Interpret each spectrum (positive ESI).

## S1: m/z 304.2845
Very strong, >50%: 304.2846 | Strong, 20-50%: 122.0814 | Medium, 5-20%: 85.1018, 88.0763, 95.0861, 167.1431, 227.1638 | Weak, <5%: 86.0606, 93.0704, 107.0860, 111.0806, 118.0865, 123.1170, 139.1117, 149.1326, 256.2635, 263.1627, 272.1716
The ion is C17H38NO3+. Confidence 0.93. It comes off at 552 s.
Peak formulas, by exact mass: 304.2846: C17H38NO3+ precursor; 256.2635: C16H34NO+; 167.1431: C11H19O+; 149.1326: C11H17+; 139.1117: C9H15O+; 122.0814: C4H12NO3+; 118.0865: C5H12NO2+; 95.0861: C7H11+; 88.0763: C4H10NO+; 86.0606: C4H8NO+; 85.1018: C6H13+

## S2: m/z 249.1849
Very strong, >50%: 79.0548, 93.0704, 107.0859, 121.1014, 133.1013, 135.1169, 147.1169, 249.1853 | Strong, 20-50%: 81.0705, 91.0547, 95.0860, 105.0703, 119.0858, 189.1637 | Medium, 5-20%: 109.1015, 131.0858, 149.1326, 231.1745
The ion is C16H25O2+. Confidence 1.00. It comes off at 571 s.
Peak formulas, by exact mass: 249.1853: C16H25O2+ precursor; 231.1745: C16H23O+; 189.1637: C14H21+; 149.1326: C11H17+; 147.1169: C11H15+; 135.1169: C10H15+; 133.1013: C10H13+; 131.0858: C10H11+; 121.1014: C9H13+; 119.0858: C9H11+; 109.1015: C8H13+; 107.0859: C8H11+; 105.0703: C8H9+; 95.0860: C7H11+; 93.0704: C7H9+; 91.0547: C7H7+; 81.0705: C6H9+; 79.0548: C6H7+

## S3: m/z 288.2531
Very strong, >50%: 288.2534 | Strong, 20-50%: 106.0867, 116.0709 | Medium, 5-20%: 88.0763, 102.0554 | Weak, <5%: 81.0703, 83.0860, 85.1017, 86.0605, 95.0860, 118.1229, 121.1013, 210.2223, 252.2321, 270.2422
C16H34NO3+; most likely C16H33NO3 as [M+H]+. No structure assigned. Confidence 0.73. It comes off at 550 s.
Peak formulas, by exact mass: 288.2534: C16H34NO3+ precursor; 118.1229: C6H16NO+; 116.0709: C5H10NO2+; 106.0867: C4H12NO2+; 102.0554: C4H8NO2+; 88.0763: C4H10NO+; 86.0605: C4H8NO+; 85.1017: C6H13+; 83.0860: C6H11+

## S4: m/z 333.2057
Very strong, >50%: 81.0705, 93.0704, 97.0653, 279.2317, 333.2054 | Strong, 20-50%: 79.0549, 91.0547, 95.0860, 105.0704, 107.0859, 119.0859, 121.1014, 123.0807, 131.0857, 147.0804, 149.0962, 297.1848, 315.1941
The ion is C20H29O4+. Confidence 1.00. It comes off at 533 s.
Peak formulas, by exact mass: 333.2054: C20H29O4+ precursor; 297.1848: C20H25O2+; 149.0962: C10H13O+; 147.0804: C10H11O+; 131.0857: C10H11+; 123.0807: C8H11O+; 121.1014: C9H13+; 119.0859: C9H11+; 107.0859: C8H11+; 105.0704: C8H9+; 97.0653: C6H9O+; 95.0860: C7H11+; 93.0704: C7H9+; 91.0547: C7H7+; 81.0705: C6H9+; 79.0549: C6H7+

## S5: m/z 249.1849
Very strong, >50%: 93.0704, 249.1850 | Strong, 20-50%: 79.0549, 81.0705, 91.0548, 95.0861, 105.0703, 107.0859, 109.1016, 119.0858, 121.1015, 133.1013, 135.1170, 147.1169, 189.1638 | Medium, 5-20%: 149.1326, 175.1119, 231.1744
The ion is C16H25O2+. Confidence 1.00. It comes off at 577 s.
Peak formulas, by exact mass: 249.1850: C16H25O2+ precursor; 231.1744: C16H23O+; 189.1638: C14H21+; 175.1119: C12H15O+; 149.1326: C11H17+; 147.1169: C11H15+; 135.1170: C10H15+; 133.1013: C10H13+; 121.1015: C9H13+; 119.0858: C9H11+; 109.1016: C8H13+; 107.0859: C8H11+; 105.0703: C8H9+; 95.0861: C7H11+; 93.0704: C7H9+; 91.0548: C7H7+; 81.0705: C6H9+; 79.0549: C6H7+

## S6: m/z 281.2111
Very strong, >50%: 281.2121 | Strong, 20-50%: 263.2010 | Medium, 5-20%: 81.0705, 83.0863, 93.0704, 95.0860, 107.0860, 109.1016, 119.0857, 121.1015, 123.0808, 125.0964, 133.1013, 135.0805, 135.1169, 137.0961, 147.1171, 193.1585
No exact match. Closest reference: FA 18:2;O3 ([M+H-2H2O]+ 293.2111), shifted by -12.0000 (-C). 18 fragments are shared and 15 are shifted. Ion formula C17H29O3+. The link is tentative. It comes off at 579 s.
Peak formulas, by exact mass: 281.2121: C17H29O3+ precursor; 263.2010: C17H27O2+; 147.1171: C11H15+; 137.0961: C9H13O+; 135.1169: C10H15+; 135.0805: C9H11O+; 133.1013: C10H13+; 125.0964: C8H13O+; 123.0808: C8H11O+; 121.1015: C9H13+; 119.0857: C9H11+; 109.1016: C8H13+; 107.0860: C8H11+; 95.0860: C7H11+; 93.0704: C7H9+; 83.0863: C6H11+; 81.0705: C6H9+

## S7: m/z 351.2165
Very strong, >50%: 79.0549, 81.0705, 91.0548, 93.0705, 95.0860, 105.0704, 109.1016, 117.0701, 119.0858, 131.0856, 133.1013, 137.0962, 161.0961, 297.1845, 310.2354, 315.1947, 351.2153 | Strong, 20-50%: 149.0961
C20H31O5+; most likely C20H30O5 as [M+H]+. No structure assigned. Confidence 0.72. It comes off at 537 s.
Peak formulas, by exact mass: 351.2153: C20H31O5+ precursor; 297.1845: C20H25O2+; 161.0961: C11H13O+; 149.0961: C10H13O+; 137.0962: C9H13O+; 133.1013: C10H13+; 131.0856: C10H11+; 119.0858: C9H11+; 117.0701: C9H9+; 109.1016: C8H13+; 105.0704: C8H9+; 95.0860: C7H11+; 93.0705: C7H9+; 91.0548: C7H7+; 81.0705: C6H9+; 79.0549: C6H7+

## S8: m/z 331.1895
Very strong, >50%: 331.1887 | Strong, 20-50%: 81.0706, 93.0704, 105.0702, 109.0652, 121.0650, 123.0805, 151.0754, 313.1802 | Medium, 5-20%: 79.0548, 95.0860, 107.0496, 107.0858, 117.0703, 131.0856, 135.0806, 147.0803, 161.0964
No annotation. It comes off at 533 s.

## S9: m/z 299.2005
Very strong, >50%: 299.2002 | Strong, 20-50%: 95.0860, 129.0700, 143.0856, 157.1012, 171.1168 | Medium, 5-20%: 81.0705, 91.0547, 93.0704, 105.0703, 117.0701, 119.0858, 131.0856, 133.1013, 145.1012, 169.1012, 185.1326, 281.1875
The ion is C20H27O2+. Confidence 1.00. It comes off at 584 s.
Peak formulas, by exact mass: 299.2002: C20H27O2+ precursor; 185.1326: C14H17+; 171.1168: C13H15+; 169.1012: C13H13+; 157.1012: C12H13+; 145.1012: C11H13+; 143.0856: C11H11+; 133.1013: C10H13+; 131.0856: C10H11+; 129.0700: C10H9+; 119.0858: C9H11+; 117.0701: C9H9+; 105.0703: C8H9+; 95.0860: C7H11+; 93.0704: C7H9+; 91.0547: C7H7+; 81.0705: C6H9+

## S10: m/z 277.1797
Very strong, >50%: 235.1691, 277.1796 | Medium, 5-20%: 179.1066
The ion is C17H25O3+. Confidence 0.99. It comes off at 542 s.
Peak formulas, by exact mass: 277.1796: C17H25O3+ precursor; 235.1691: C15H23O2+; 179.1066: C11H15O2+

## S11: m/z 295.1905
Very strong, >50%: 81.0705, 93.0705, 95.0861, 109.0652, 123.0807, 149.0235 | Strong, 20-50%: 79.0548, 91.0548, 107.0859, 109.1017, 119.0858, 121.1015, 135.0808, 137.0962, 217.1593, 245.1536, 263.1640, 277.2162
The ion is C17H27O4+. Confidence 1.00. It comes off at 574 s.
Peak formulas, by exact mass: 263.1640: C16H23O3+; 245.1536: C16H21O2+; 217.1593: C15H21O+; 149.0235: C8H5O3+; 137.0962: C9H13O+; 135.0808: C9H11O+; 123.0807: C8H11O+; 121.1015: C9H13+; 119.0858: C9H11+; 109.1017: C8H13+; 109.0652: C7H9O+; 107.0859: C8H11+; 95.0861: C7H11+; 93.0705: C7H9+; 91.0548: C7H7+; 81.0705: C6H9+; 79.0548: C6H7+

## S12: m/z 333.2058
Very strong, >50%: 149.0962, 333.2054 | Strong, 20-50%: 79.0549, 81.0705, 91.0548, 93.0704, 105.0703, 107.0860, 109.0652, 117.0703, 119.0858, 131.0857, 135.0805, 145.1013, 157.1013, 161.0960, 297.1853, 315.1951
The ion is C20H29O4+. Confidence 1.00. It comes off at 570 s.
Peak formulas, by exact mass: 333.2054: C20H29O4+ precursor; 315.1951: C20H27O3+; 297.1853: C20H25O2+; 161.0960: C11H13O+; 157.1013: C12H13+; 149.0962: C10H13O+; 145.1013: C11H13+; 135.0805: C9H11O+; 131.0857: C10H11+; 119.0858: C9H11+; 117.0703: C9H9+; 109.0652: C7H9O+; 107.0860: C8H11+; 105.0703: C8H9+; 93.0704: C7H9+; 91.0548: C7H7+; 81.0705: C6H9+; 79.0549: C6H7+

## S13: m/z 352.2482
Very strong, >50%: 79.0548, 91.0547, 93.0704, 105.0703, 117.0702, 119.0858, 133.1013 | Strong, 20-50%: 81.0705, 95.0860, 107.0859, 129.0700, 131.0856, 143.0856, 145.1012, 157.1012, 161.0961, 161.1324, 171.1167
C20H34NO4+; most likely C20H30O4 as [M+NH4]+. No structure assigned. Confidence 0.98. It comes off at 577 s.
Peak formulas, by exact mass: 171.1167: C13H15+; 161.1324: C12H17+; 161.0961: C11H13O+; 157.1012: C12H13+; 145.1012: C11H13+; 143.0856: C11H11+; 133.1013: C10H13+; 131.0856: C10H11+; 129.0700: C10H9+; 119.0858: C9H11+; 117.0702: C9H9+; 107.0859: C8H11+; 105.0703: C8H9+; 95.0860: C7H11+; 93.0704: C7H9+; 91.0547: C7H7+; 81.0705: C6H9+; 79.0548: C6H7+

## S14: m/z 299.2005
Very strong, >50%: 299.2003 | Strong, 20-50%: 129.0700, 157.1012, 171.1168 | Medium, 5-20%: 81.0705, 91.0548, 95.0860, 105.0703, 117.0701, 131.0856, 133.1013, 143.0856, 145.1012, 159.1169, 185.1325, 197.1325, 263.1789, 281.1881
The ion is C20H27O2+. Confidence 1.00. It comes off at 578 s.
Peak formulas, by exact mass: 299.2003: C20H27O2+ precursor; 263.1789: C20H23+; 197.1325: C15H17+; 185.1325: C14H17+; 171.1168: C13H15+; 159.1169: C12H15+; 157.1012: C12H13+; 145.1012: C11H13+; 143.0856: C11H11+; 133.1013: C10H13+; 131.0856: C10H11+; 129.0700: C10H9+; 117.0701: C9H9+; 105.0703: C8H9+; 95.0860: C7H11+; 91.0548: C7H7+; 81.0705: C6H9+

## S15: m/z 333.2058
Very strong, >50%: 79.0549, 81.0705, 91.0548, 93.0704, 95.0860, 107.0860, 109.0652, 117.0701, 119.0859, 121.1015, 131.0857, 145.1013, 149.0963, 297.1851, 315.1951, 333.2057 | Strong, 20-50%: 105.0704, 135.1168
The ion is C20H29O4+. Confidence 1.00. It comes off at 578 s.
Peak formulas, by exact mass: 333.2057: C20H29O4+ precursor; 315.1951: C20H27O3+; 297.1851: C20H25O2+; 149.0963: C10H13O+; 145.1013: C11H13+; 135.1168: C10H15+; 131.0857: C10H11+; 121.1015: C9H13+; 119.0859: C9H11+; 117.0701: C9H9+; 109.0652: C7H9O+; 107.0860: C8H11+; 105.0704: C8H9+; 95.0860: C7H11+; 93.0704: C7H9+; 91.0548: C7H7+; 81.0705: C6H9+; 79.0549: C6H7+

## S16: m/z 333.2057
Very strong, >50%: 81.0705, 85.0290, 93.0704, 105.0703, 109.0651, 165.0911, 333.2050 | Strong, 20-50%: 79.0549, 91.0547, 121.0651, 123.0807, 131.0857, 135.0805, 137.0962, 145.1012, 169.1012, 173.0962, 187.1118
The ion is C20H29O4+. Confidence 1.00. It comes off at 563 s.
Peak formulas, by exact mass: 333.2050: C20H29O4+ precursor; 187.1118: C13H15O+; 173.0962: C12H13O+; 169.1012: C13H13+; 165.0911: C10H13O2+; 145.1012: C11H13+; 137.0962: C9H13O+; 135.0805: C9H11O+; 131.0857: C10H11+; 123.0807: C8H11O+; 121.0651: C8H9O+; 109.0651: C7H9O+; 105.0703: C8H9+; 93.0704: C7H9+; 91.0547: C7H7+; 85.0290: C4H5O2+; 81.0705: C6H9+; 79.0549: C6H7+

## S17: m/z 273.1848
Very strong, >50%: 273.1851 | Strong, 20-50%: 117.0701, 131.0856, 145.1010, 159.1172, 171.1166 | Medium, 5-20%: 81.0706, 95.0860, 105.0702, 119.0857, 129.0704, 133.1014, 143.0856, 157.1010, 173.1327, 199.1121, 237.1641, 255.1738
The ion is C18H25O2+. Confidence 1.00. It comes off at 541 s.
Peak formulas, by exact mass: 273.1851: C18H25O2+ precursor; 237.1641: C18H21+; 199.1121: C14H15O+; 173.1327: C13H17+; 171.1166: C13H15+; 159.1172: C12H15+; 157.1010: C12H13+; 145.1010: C11H13+; 143.0856: C11H11+; 133.1014: C10H13+; 131.0856: C10H11+; 129.0704: C10H9+; 119.0857: C9H11+; 117.0701: C9H9+; 105.0702: C8H9+; 95.0860: C7H11+; 81.0706: C6H9+

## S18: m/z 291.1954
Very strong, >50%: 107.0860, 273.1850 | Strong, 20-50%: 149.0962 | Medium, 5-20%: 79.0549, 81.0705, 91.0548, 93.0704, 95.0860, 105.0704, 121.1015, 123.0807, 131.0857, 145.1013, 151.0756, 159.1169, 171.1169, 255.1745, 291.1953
The ion is C18H27O3+. Confidence 1.00. It comes off at 528 s.
Peak formulas, by exact mass: 291.1953: C18H27O3+ precursor; 273.1850: C18H25O2+; 255.1745: C18H23O+; 171.1169: C13H15+; 159.1169: C12H15+; 151.0756: C9H11O2+; 149.0962: C10H13O+; 145.1013: C11H13+; 131.0857: C10H11+; 123.0807: C8H11O+; 121.1015: C9H13+; 107.0860: C8H11+; 105.0704: C8H9+; 95.0860: C7H11+; 93.0704: C7H9+; 91.0548: C7H7+; 81.0705: C6H9+; 79.0549: C6H7+

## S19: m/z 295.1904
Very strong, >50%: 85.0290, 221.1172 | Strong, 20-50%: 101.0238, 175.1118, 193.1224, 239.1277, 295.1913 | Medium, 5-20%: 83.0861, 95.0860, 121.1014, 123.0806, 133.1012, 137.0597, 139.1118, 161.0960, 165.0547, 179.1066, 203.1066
C17H27O4+; most likely C17H26O4 as [M+H]+. No structure assigned. Confidence 0.86. It comes off at 579 s.
Peak formulas, by exact mass: 295.1913: C17H27O4+ precursor; 239.1277: C13H19O4+; 221.1172: C13H17O3+; 193.1224: C12H17O2+; 179.1066: C11H15O2+; 175.1118: C12H15O+; 165.0547: C9H9O3+; 161.0960: C11H13O+; 139.1118: C9H15O+; 137.0597: C8H9O2+; 133.1012: C10H13+; 123.0806: C8H11O+; 121.1014: C9H13+; 101.0238: C4H5O3+; 95.0860: C7H11+; 85.0290: C4H5O2+; 83.0861: C6H11+

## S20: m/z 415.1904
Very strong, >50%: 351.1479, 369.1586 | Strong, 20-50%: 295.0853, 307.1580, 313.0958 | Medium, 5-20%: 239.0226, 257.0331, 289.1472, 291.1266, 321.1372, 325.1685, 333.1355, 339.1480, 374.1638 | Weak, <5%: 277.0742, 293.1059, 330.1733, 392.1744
Unassigned. It comes off at 543 s.

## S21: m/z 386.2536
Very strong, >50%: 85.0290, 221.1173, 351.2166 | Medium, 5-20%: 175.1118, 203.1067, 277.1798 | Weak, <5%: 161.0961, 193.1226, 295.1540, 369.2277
C20H36NO6+; most likely C20H32O6 as [M+NH4]+. No structure assigned. Confidence 0.95. It comes off at 542 s.
Peak formulas, by exact mass: 351.2166: C20H31O5+; 277.1798: C17H25O3+; 203.1067: C13H15O2+; 175.1118: C12H15O+; 161.0961: C11H13O+; 85.0290: C4H5O2+

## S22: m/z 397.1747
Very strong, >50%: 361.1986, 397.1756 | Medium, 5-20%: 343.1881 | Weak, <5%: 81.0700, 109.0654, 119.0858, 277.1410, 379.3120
Not annotated. It comes off at 539 s.

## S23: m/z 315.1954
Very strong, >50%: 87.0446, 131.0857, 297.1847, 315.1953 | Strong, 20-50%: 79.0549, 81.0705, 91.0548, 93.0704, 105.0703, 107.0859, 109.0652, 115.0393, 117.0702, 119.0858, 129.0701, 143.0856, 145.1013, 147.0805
The ion is C20H27O3+. Confidence 1.00. It comes off at 570 s.
Peak formulas, by exact mass: 315.1953: C20H27O3+ precursor; 297.1847: C20H25O2+; 147.0805: C10H11O+; 145.1013: C11H13+; 143.0856: C11H11+; 131.0857: C10H11+; 129.0701: C10H9+; 119.0858: C9H11+; 117.0702: C9H9+; 115.0393: C5H7O3+; 109.0652: C7H9O+; 107.0859: C8H11+; 105.0703: C8H9+; 93.0704: C7H9+; 91.0548: C7H7+; 87.0446: C4H7O2+; 81.0705: C6H9+; 79.0549: C6H7+

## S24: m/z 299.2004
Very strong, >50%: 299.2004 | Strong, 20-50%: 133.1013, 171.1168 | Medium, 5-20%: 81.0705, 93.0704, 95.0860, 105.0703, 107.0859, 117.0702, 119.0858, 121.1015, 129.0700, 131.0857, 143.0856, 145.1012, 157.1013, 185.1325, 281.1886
The ion is C20H27O2+. Confidence 1.00. It comes off at 561 s.
Peak formulas, by exact mass: 299.2004: C20H27O2+ precursor; 185.1325: C14H17+; 171.1168: C13H15+; 157.1013: C12H13+; 145.1012: C11H13+; 143.0856: C11H11+; 133.1013: C10H13+; 131.0857: C10H11+; 129.0700: C10H9+; 121.1015: C9H13+; 119.0858: C9H11+; 117.0702: C9H9+; 107.0859: C8H11+; 105.0703: C8H9+; 95.0860: C7H11+; 93.0704: C7H9+; 81.0705: C6H9+

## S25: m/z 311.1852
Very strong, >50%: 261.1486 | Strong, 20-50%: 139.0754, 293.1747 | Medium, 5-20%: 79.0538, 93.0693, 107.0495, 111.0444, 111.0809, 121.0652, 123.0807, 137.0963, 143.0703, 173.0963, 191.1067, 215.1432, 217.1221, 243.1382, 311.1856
The ion is C17H27O5+. Confidence 0.99. It comes off at 547 s.
Peak formulas, by exact mass: 311.1856: C17H27O5+ precursor; 293.1747: C17H25O4+; 261.1486: C16H21O3+; 243.1382: C16H19O2+; 217.1221: C14H17O2+; 215.1432: C15H19O+; 191.1067: C12H15O2+; 143.0703: C7H11O3+; 139.0754: C8H11O2+; 137.0963: C9H13O+; 123.0807: C8H11O+; 121.0652: C8H9O+; 111.0809: C7H11O+; 111.0444: C6H7O2+; 107.0495: C7H7O+; 93.0693: C7H9+; 79.0538: C6H7+

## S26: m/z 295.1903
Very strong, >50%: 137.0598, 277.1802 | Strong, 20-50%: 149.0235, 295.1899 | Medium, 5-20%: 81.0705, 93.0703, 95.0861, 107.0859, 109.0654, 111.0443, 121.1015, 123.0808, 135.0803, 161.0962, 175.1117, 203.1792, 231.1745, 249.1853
C17H27O4+; most likely C17H26O4 as [M+H]+. No structure assigned. Confidence 0.82. It comes off at 538 s.
Peak formulas, by exact mass: 295.1899: C17H27O4+ precursor; 277.1802: C17H25O3+; 249.1853: C16H25O2+; 231.1745: C16H23O+; 203.1792: C15H23+; 175.1117: C12H15O+; 161.0962: C11H13O+; 149.0235: C8H5O3+; 137.0598: C8H9O2+; 135.0803: C9H11O+; 123.0808: C8H11O+; 121.1015: C9H13+; 111.0443: C6H7O2+; 109.0654: C7H9O+; 107.0859: C8H11+; 95.0861: C7H11+; 93.0703: C7H9+; 81.0705: C6H9+

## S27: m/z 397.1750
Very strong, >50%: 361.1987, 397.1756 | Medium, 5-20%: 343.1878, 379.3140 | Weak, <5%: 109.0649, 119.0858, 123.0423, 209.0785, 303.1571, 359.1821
No annotation. It comes off at 551 s.

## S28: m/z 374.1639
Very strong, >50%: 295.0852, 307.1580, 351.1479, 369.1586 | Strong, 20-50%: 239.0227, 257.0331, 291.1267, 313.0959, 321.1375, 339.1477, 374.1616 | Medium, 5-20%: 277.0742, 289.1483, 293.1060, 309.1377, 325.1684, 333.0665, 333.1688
Not annotated. It comes off at 543 s.

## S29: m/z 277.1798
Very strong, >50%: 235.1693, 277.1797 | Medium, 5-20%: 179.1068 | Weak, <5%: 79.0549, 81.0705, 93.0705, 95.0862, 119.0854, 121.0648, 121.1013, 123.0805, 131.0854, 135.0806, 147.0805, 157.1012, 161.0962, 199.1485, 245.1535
The ion is C17H25O3+. Confidence 0.99. It comes off at 549 s.
Candidates for C17H24O3 [M+H]+, with the chance of each: (3,6-ditert-butyl-2-formylphenyl) acetate, CC(=O)Oc1c(C(C)(C)C)ccc(C(C)(C)C)c1C=O: 9%; (2,6-ditert-butyl-4-formylphenyl) acetate, CC(=O)Oc1c(C(C)(C)C)cc(C=O)cc1C(C)(C)C: 4%; CC(=O)OC=C1C=C(C(C)(C)C)C(=O)C(C(C)(C)C)=C1: 3%; other: 84%
Peak formulas, by exact mass: 277.1797: C17H25O3+ precursor; 235.1693: C15H23O2+; 179.1068: C11H15O2+; 119.0854: C9H11+

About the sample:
Species: Pseudo-nitzschia australis
Instrument: Q Exactive
Method: Q Exactive, positive mode, top5 DDA
Extract: 20% methanol
Material: cell extract
Study: Pseudonitzschia Cell Extracts 191228
Keywords: Pseudo-Nitzschia, Metabolomics, GNPS
